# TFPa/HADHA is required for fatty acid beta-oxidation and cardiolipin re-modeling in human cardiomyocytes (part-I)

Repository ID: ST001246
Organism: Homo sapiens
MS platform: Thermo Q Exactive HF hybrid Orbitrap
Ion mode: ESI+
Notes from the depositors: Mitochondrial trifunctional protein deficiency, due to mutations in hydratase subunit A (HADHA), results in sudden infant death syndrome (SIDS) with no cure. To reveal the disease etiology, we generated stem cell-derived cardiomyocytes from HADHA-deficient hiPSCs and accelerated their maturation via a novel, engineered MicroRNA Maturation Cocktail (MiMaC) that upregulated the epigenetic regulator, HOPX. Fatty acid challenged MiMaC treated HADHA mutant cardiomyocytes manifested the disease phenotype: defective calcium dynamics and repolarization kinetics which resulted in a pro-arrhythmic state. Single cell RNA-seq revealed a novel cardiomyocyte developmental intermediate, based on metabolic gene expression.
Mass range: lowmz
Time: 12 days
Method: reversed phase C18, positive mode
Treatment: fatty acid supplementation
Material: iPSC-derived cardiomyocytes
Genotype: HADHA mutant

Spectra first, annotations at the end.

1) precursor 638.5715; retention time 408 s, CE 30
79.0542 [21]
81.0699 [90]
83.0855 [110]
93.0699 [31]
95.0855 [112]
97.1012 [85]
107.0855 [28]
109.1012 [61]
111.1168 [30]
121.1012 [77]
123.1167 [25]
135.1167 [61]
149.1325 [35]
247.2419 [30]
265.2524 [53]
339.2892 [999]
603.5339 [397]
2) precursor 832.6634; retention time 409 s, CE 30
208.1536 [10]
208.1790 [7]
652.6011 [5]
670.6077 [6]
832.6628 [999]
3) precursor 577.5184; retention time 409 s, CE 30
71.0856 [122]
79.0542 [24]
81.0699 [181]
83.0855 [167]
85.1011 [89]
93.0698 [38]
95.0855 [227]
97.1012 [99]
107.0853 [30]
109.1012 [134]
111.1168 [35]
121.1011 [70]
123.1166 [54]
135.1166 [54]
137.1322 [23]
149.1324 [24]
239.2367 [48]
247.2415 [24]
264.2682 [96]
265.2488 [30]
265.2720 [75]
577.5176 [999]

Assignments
1 (638.5715): DG 18:1_18:1, C39H72O5, [M+NH4]+; diacylglycerol by its class-specific fragments.
Fragment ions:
603.5339 C39H71O4+
339.2892 C21H39O3+
265.2524 C18H33O+
135.1167 C10H15+
121.1012 C9H13+
109.1012 C8H13+
97.1012 C7H13+
95.0855 C7H11+
83.0855 C6H11+
81.0699 C6H9+
2 (832.6634): Lipid HexCer 42:2;O2 (C48H91NO8, [M+Na]+); chains and positions are not fixed. Another ion of the same compound would help confirm this.
Fragment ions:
832.6628 precursor
652.6011 C42H79NNaO2+
208.1536 C9H22NO4+
3 (577.5184): The ion is C37H69O4+. Class: Glycerolipids.
Fragment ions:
577.5176 precursor
247.2415 C18H31+
239.2367 C16H31O+
149.1324 C11H17+
137.1322 C10H17+
135.1166 C10H15+
123.1166 C9H15+
121.1011 C9H13+
111.1168 C8H15+
109.1012 C8H13+
107.0853 C8H11+
97.1012 C7H13+
95.0855 C7H11+
93.0698 C7H9+
85.1011 C6H13+
83.0855 C6H11+
81.0699 C6H9+
79.0542 C6H7+
71.0856 C5H11+
